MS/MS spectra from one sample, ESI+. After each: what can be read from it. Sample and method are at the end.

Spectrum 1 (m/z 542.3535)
strong (>30%): 215.128 [C11H19O4+]
medium (5-30%): 259.154 [C13H23O5+] 303.180 479.286 [C23H43O10+ loss of C2H9NO] 89.060 [C4H9O2+] 199.133 [C11H19O3+] 133.086 347.207 542.357 [C25H52NO11+ precursor]
weak (<5%): 125.096 [C8H13O+]
Ion C25H52NO11+, likely [M+NH4]+ of C25H48O11; structure open. Eluted at 384 s.

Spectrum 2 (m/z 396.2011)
strong (>30%): 361.165 [C20H25O6+ loss of H2O + NH3] 379.177 [C20H27O7+ loss of NH3] 315.159 [C19H23O4+ loss of CH7NO3] 333.170 [C19H25O5+ loss of CH5NO2] 343.154 215.127 297.149 [C19H21O3+ loss of CH9NO4]
medium (5-30%): 269.154 [C18H21O2+] 361.126 319.154 [C18H23O5+ loss of C2H7NO2]
Ion C20H30NO7+, likely [M+NH4]+ of C20H26O7; structure open. Eluted at 385 s.

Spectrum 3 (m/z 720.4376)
strong (>30%): 215.128 [C11H19O4+] 89.060 [C4H9O2+] 133.086
medium (5-30%): 259.154 [C13H23O5+] 201.112 [C10H17O4+] 303.180 [C15H27O6+] 177.112 [C8H17O4+] 87.045 [C4H7O2+] 347.207 [C17H31O7+] 145.086 [C7H13O3+]
Ion C32H66NO16+, likely [M+NH4]+ of C32H62O16; structure open. Eluted at 386 s.

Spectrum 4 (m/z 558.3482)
strong (>30%): 215.128 [C11H19O4+]
medium (5-30%): 259.154 89.060 [C4H9O2+] 303.180 133.086 125.096 [C8H13O+] 97.102 [C7H13+]
weak (<5%): 347.206 523.311 197.117
Ion C25H52NO12+, likely [M+NH4]+ of C25H48O12; structure open. Eluted at 386 s.
Chance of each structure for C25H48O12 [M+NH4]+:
- 13% O=C(O)CCCCCCCC(=O)OCCOCCOCCOCCOCCOCCOCCOCCO (in silico)
- 9% O=C(CCCCCCCC(=O)OCCOCCOCCOCCO)OCCOCCOCCOCCO (in silico)
- 78% not listed

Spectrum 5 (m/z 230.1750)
strong (>30%): 212.165 [C12H22NO2+ loss of H2O] 166.159 [C11H20N+ loss of CH2O2 + H2O]
medium (5-30%): 149.133 [C11H17+ loss of CH7NO3] 194.154 [C12H20NO+ loss of 2 H2O] 83.086 [C6H11+] 167.143 [C11H19O+ loss of CH5NO2] 81.071 [C6H9+] 93.070 [C7H9+] 184.170 [C11H22NO+ loss of CH2O2] 107.086 [C8H11+]
Ion C12H24NO3+, likely [M+H]+ of C12H23NO3; structure open. Class: Fatty Acyls. Eluted at 386 s.
Chance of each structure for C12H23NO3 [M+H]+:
- 21% 12-amino-12-oxododecanoic acid, NC(=O)CCCCCCCCCCC(=O)O (in silico)
- 79% not listed

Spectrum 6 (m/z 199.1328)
strong (>30%): 199.133 [C11H19O3+ precursor] 109.102 [C8H13+ loss of C3H6O3]
medium (5-30%): 81.071 [C6H9+] 95.086 [C7H11+] 93.070 [C7H9+] 97.065 [C6H9O+] 143.086 171.117 107.086 [C8H11+ loss of C3H8O3] 157.101
Ion formula C11H19O3+; adduct and structure open. Eluted at 390 s.

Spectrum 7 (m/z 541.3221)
strong (>30%): 215.128 [C11H19O4+]
medium (5-30%): 89.060 [C4H9O2+] 259.154 [C13H23O5+] 97.102 [C7H13+] 303.180 125.096 [C8H13O+] 133.086
weak (<5%): 99.044 [C5H7O2+] 197.117 107.086
Ion C25H49O12+, likely [M+H]+ of C25H48O12; structure open. Eluted at 392 s.
Chance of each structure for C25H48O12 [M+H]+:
- 9% O=C(CCCCCCCC(=O)OCCOCCOCCOCCO)OCCOCCOCCOCCO (in silico)
- 7% O=C(O)CCCCCCCC(=O)OCCOCCOCCOCCOCCOCCOCCOCCO (in silico)
- 84% not listed

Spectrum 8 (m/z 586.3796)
strong (>30%): 215.128 [C11H19O4+]
medium (5-30%): 259.154 [C13H23O5+] 89.060 [C4H9O2+] 303.180 133.086 199.133 [C11H19O3+] 216.131 586.384 [C27H56NO12+ precursor] 523.314 [C25H47O11+ loss of C2H9NO] 347.207
Ion C27H56NO12+, likely [M+NH4]+ of C27H52O12; structure open. Eluted at 392 s.

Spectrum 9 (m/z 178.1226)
strong (>30%): 105.034 [C7H5O+ loss of C4H11N] 178.123 [C11H16NO+ precursor]
medium (5-30%): 97.102 [C7H13+ loss of C4H3NO] 83.086 [C6H11+ loss of C5H5NO] 125.096 [C8H13O+ loss of C3H3N]
weak (<5%): 100.076 [C5H10NO+ loss of C6H6] 107.086 100.113 95.050 86.061
Ion formula C11H16NO+; adduct and structure open. Eluted at 394 s.

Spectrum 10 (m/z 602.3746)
strong (>30%): 215.128 [C11H19O4+]
medium (5-30%): 89.060 [C4H9O2+] 259.154 [C13H23O5+] 303.180 133.086 125.096 [C8H13O+] 97.102 [C7H13+]
weak (<5%): 347.206 567.338 197.117
Ion C27H56NO13+, likely [M+NH4]+ of C27H52O13; structure open. Eluted at 396 s.
Chance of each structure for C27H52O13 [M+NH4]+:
- 15% O=C(O)CCCCCCCC(=O)OCCOCCOCCOCCOCCOCCOCCOCCOCCO (in silico)
- 7% O=C(CCCCCCCC(=O)OCCOCCOCCOCCOCCO)OCCOCCOCCOCCO (in silico)
- 78% not listed

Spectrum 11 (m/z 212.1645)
strong (>30%): 166.159 [C11H20N+ loss of CH2O2] 212.164 [C12H22NO2+ precursor] 149.133 [C11H17+ loss of CH5NO2] 81.071 [C6H9+] 93.070 [C7H9+] 83.086 [C6H11+] 107.086 [C8H11+]
medium (5-30%): 121.101 [C9H13+ loss of C3H9NO2] 167.143 [C11H19O+ loss of CH3NO] 95.086 [C7H11+]
Ion formula C12H22NO2+; adduct and structure open. Eluted at 397 s.

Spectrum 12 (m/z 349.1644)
strong (>30%): 199.133 [C11H19O3+]
medium (5-30%): 349.163 [C19H25O6+ precursor] 331.153 109.102 [C8H13+] 285.149 [C18H21O3+ loss of CH2O2 + H2O] 303.159 257.153 331.190 313.143 243.138
Ion C19H25O6+, likely [M+H]+ of C19H24O6; structure open. Eluted at 397 s.
Chance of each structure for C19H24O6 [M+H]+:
- 23% Abyssomicin I, CC1CCC(=O)C2=C3OC4(C)C(C)CC3(OC2=O)C(C=CC1O)C4O
- 15% Abybetaomicin H, CC1CC(C)C(=O)C2=C3OC4C(C)CC3(OC2=O)C(CCC1=O)C4O
- 5% Eurycomalactone, CC1=CC(=O)C(O)C2(C)C1CC(=O)C1(C)C3C(=O)OC(C3C)C(O)C12
- 3% CC(C)C1OC(=O)C=C2C3(C)CCC(O)C4(C)C(=O)OC(C34)C3OC213
- 54% not listed

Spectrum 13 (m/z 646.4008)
strong (>30%): 215.128 [C11H19O4+]
medium (5-30%): 89.060 [C4H9O2+] 259.154 [C13H23O5+] 133.086 303.180 125.096 [C8H13O+] 97.102 [C7H13+]
weak (<5%): 347.206 [C17H31O7+] 197.117 241.143
Ion C29H60NO14+, likely [M+NH4]+ of C29H56O14; structure open. Eluted at 399 s.
Chance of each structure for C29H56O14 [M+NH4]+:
- 16% O=C(O)CCCCCCCC(=O)OCCOCCOCCOCCOCCOCCOCCOCCOCCOCCO (in silico)
- 84% not listed

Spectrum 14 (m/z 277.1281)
strong (>30%): 157.050 [C7H9O4+]
medium (5-30%): 133.050 [C5H9O4+] 129.018 [C5H5O4+] 105.019 [C3H5O4+]
weak (<5%): 139.003 115.039 [C5H7O3+] 203.091 [C9H15O5+ loss of C3H6O2] 157.015 111.008 [C5H3O3+] 87.008 [C3H3O3+]
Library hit: Triethyl citrate; C12H20O7; [M+H]+; CCOC(=O)CC(O)(CC(=O)OCC)C(=O)OCC. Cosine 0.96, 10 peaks. Eluted at 402 s.

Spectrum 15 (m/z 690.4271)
strong (>30%): 215.128 [C11H19O4+]
medium (5-30%): 89.060 [C4H9O2+] 259.154 [C13H23O5+] 133.086 303.180 125.096 [C8H13O+] 97.102 [C7H13+]
weak (<5%): 347.206 [C17H31O7+] 241.143 197.117
Ion C31H64NO15+, likely [M+NH4]+ of C31H60O15; structure open. Eluted at 403 s.
Chance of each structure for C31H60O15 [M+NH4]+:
- 20% O=C(O)CCCCCCCC(=O)OCCOCCOCCOCCOCCOCCOCCOCCOCCOCCOCCO (in silico)
- 80% not listed

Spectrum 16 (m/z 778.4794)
strong (>30%): 215.128 [C11H19O4+]
medium (5-30%): 89.060 [C4H9O2+] 133.086 259.154 [C13H23O5+] 303.180 [C15H27O6+] 125.096 [C8H13O+] 97.102 [C7H13+]
weak (<5%): 87.045 [C4H7O2+] 347.207 [C17H31O7+] 197.117
Ion C35H72NO17+, likely [M+NH4]+ of C35H68O17; structure open. Eluted at 419 s.
Chance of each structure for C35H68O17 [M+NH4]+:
- 22% O=C(O)CCCCCCCC(=O)OCCOCCOCCOCCOCCOCCOCCOCCOCCOCCOCCOCCOCCO (in silico)
- 78% not listed

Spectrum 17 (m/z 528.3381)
strong (>30%): 229.143 [C12H21O4+]
medium (5-30%): 273.170 [C14H25O5+] 317.196 89.060 [C4H9O2+] 361.222 133.086 493.301 [C24H45O10+ loss of H2O + NH3]
weak (<5%): 139.112 [C9H15O+] 121.101 [C9H13+] 211.133
Ion C24H50NO11+, likely [M+NH4]+ of C24H46O11; structure open. Eluted at 422 s.

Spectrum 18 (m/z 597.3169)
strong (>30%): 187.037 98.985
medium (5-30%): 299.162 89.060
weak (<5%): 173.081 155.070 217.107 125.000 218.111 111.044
No confident match or formula. Eluted at 425 s.

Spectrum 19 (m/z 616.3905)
strong (>30%): 229.143 [C12H21O4+]
medium (5-30%): 89.060 [C4H9O2+] 273.170 [C14H25O5+] 317.196 [C16H29O6+] 133.086 361.222 139.112 [C9H15O+]
weak (<5%): 121.101 [C9H13+] 211.133 581.355
Ion C28H58NO13+, likely [M+NH4]+ of C28H54O13; structure open. Eluted at 427 s.
Chance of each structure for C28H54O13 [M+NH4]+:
- 9% O=C(CCCCCCCCC(=O)OCCOCCOCCOCCOCCO)OCCOCCOCCOCCO (in silico)
- 7% O=C(O)CCCCCCCCC(=O)OCCOCCOCCOCCOCCOCCOCCOCCOCCO (in silico)
- 84% not listed

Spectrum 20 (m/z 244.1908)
strong (>30%): 226.180 [C13H24NO2+ loss of H2O] 180.175 [C12H22N+ loss of CH2O2 + H2O]
medium (5-30%): 163.148 [C12H19+ loss of CH7NO3] 208.169 [C13H22NO+ loss of 2 H2O] 81.070 [C6H9+] 95.086 [C7H11+] 83.086 [C6H11+] 107.086 [C8H11+] 181.159 [C12H21O+ loss of CH5NO2] 121.101 [C9H13+]
Ion C13H26NO3+, likely [M+H]+ of C13H25NO3; structure open. Class: Fatty Acyls. Eluted at 429 s.
Chance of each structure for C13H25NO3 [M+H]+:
- 21% 13-amino-13-oxotridecanoic acid, NC(=O)CCCCCCCCCCCC(=O)O (in silico)
- 79% not listed

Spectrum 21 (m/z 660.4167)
strong (>30%): 229.144 [C12H21O4+]
medium (5-30%): 89.060 [C4H9O2+] 133.086 273.170 [C14H25O5+] 317.196 [C16H29O6+] 121.101 [C9H13+] 139.112 [C9H15O+] 361.222 [C18H33O7+]
weak (<5%): 93.071 211.133
Ion C30H62NO14+, likely [M+NH4]+ of C30H58O14; structure open. Eluted at 430 s.
Chance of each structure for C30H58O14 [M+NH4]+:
- 11% O=C(CCCCCCCCC(=O)OCCOCCOCCOCCOCCO)OCCOCCOCCOCCOCCO (in silico)
- 5% O=C(O)CCCCCCCCC(=O)OCCOCCOCCOCCOCCOCCOCCOCCOCCOCCO (in silico)
- 84% not listed

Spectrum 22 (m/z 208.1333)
strong (>30%): 208.133 [C12H18NO2+ precursor] 135.044 [C8H7O2+ loss of C4H11N]
medium (5-30%): 100.076 [C5H10NO+] 180.175
weak (<5%): 79.055 [C6H7+] 81.071 107.086 124.112 93.070 95.086
Ion formula C12H18NO2+; adduct and structure open. Class: Benzene and substituted derivatives. Eluted at 430 s.

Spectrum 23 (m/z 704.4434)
strong (>30%): 229.144 [C12H21O4+] 89.060 [C4H9O2+]
medium (5-30%): 273.170 [C14H25O5+] 133.086 317.196 [C16H29O6+] 361.222 [C18H33O7+] 121.101 [C9H13+] 405.249 211.133 [C12H19O3+] 139.112 [C9H15O+]
Ion C32H66NO15+, likely [M+NH4]+ of C32H62O15; structure open. Eluted at 436 s.
Chance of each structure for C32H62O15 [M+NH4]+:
- 12% O=C(O)CCCCCCCCC(=O)OCCOCCOCCOCCOCCOCCOCCOCCOCCOCCOCCO (in silico)
- 4% O=C(CCCCCCCCC(=O)OCCOCCOCCOCCOCCOCCO)OCCOCCOCCOCCOCCO (in silico)
- 84% not listed

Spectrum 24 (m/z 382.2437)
strong (>30%): 117.091 [C6H13O2+] 103.076 [C5H11O2+] 187.097 [C9H15O4+]
medium (5-30%): 129.055 [C6H9O3+] 101.060 [C5H9O2+] 161.117 [C8H17O3+]
weak (<5%): 289.165 201.112 147.102 113.060
Ion C17H36NO8+, likely [M+NH4]+ of C17H32O8; structure open. Eluted at 438 s.

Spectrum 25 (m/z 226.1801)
strong (>30%): 226.180 [C13H24NO2+ precursor] 180.175 [C12H22N+ loss of CH2O2] 150.063 163.148 [C12H19+ loss of CH5NO2] 81.071 [C6H9+]
medium (5-30%): 95.086 [C7H11+] 83.086 [C6H11+] 107.086 [C8H11+] 121.101 [C9H13+] 208.170 [C13H22NO+ loss of H2O]
Ion formula C13H24NO2+; adduct and structure open. Eluted at 439 s.

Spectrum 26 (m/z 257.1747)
strong (>30%): 257.175 [C14H25O4+ precursor] 125.096 [C8H13O+] 97.102 [C7H13+] 189.112 [C9H17O4+ loss of C5H8]
medium (5-30%): 171.102 [C9H15O3+ loss of C5H10O] 107.086 [C8H11+] 83.086 [C6H11+] 221.154 [C14H21O2+ loss of 2 H2O] 239.164 [C14H23O3+ loss of H2O] 212.201
Ion formula C14H25O4+; adduct and structure open. Eluted at 441 s.
Chance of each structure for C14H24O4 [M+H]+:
- 13% 1,7-dioxacyclohexadecane-8,16-dione, O=C1CCCCCCCC(=O)OCCCCCO1
- 13% 3,3-dimethyl-1,5-dioxacyclotetradecane-6,14-dione, CC1(C)COC(=O)CCCCCCCC(=O)OC1
- 74% not listed

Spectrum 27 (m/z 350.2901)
strong (>30%): 350.290 [C18H40NO5+ precursor]
medium (5-30%): 258.243 [C15H32NO2+ loss of C3H8O3] 214.217 [C13H28NO+] 302.269 [C17H36NO3+ loss of CH4O2] 132.102 [C6H14NO2+] 88.076 [C4H10NO+]
weak (<5%): 86.061 [C4H8NO+] 210.134 [C8H20NO5+] 104.071 [C4H10NO2+] 89.060
Ion formula C18H40NO5+; adduct and structure open. Eluted at 441 s.

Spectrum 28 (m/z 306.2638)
strong (>30%): 306.264 [C16H36NO4+ precursor] 214.217 [C13H28NO+ loss of C3H8O3]
medium (5-30%): 258.243 [C15H32NO2+ loss of CH4O2] 88.076 [C4H10NO+]
weak (<5%): 166.108 [C6H16NO4+] 86.061 [C4H8NO+] 104.071 [C4H10NO2+] 132.102 [C6H14NO2+] 289.144 288.254 [C16H34NO3+ loss of H2O]
Best ion formula, uncertain: C16H36NO4+. Eluted at 444 s.

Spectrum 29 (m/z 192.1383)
strong (>30%): 192.138 [C12H18NO+ precursor] 119.049 [C8H7O+ loss of C4H11N]
medium (5-30%): 100.076 [C5H10NO+ loss of C7H8]
weak (<5%): 91.055 [C7H7+] 109.065 97.102 121.101 139.112
DEET, CCN(CC)C(=O)c1cccc(C)c1 or a close isomer (C12H17NO, [M+H]+). Eluted at 445 s.
Chance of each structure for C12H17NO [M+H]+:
- 47% DEET, CCN(CC)C(=O)c1cccc(C)c1
- 53% not listed

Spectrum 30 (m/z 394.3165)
strong (>30%): 394.316 [C20H44NO6+ precursor]
medium (5-30%): 258.243 [C15H32NO2+] 302.269 [C17H36NO3+ loss of C3H8O3] 214.217 [C13H28NO+] 132.102 [C6H14NO2+]
weak (<5%): 176.128 [C8H18NO3+] 89.060 [C4H9O2+] 346.295 [C19H40NO4+ loss of CH4O2] 100.076 [C5H10NO+] 88.076 [C4H10NO+]
Best ion formula, uncertain: C20H44NO6+. Eluted at 448 s.

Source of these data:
Source given for the study: environmental samples
Mass spectrometer: Q Exactive
Preparation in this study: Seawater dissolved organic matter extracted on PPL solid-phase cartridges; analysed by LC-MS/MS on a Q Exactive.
Extract: PPL solid phase extraction
Setting: coastal survey (MBHUI)
Material: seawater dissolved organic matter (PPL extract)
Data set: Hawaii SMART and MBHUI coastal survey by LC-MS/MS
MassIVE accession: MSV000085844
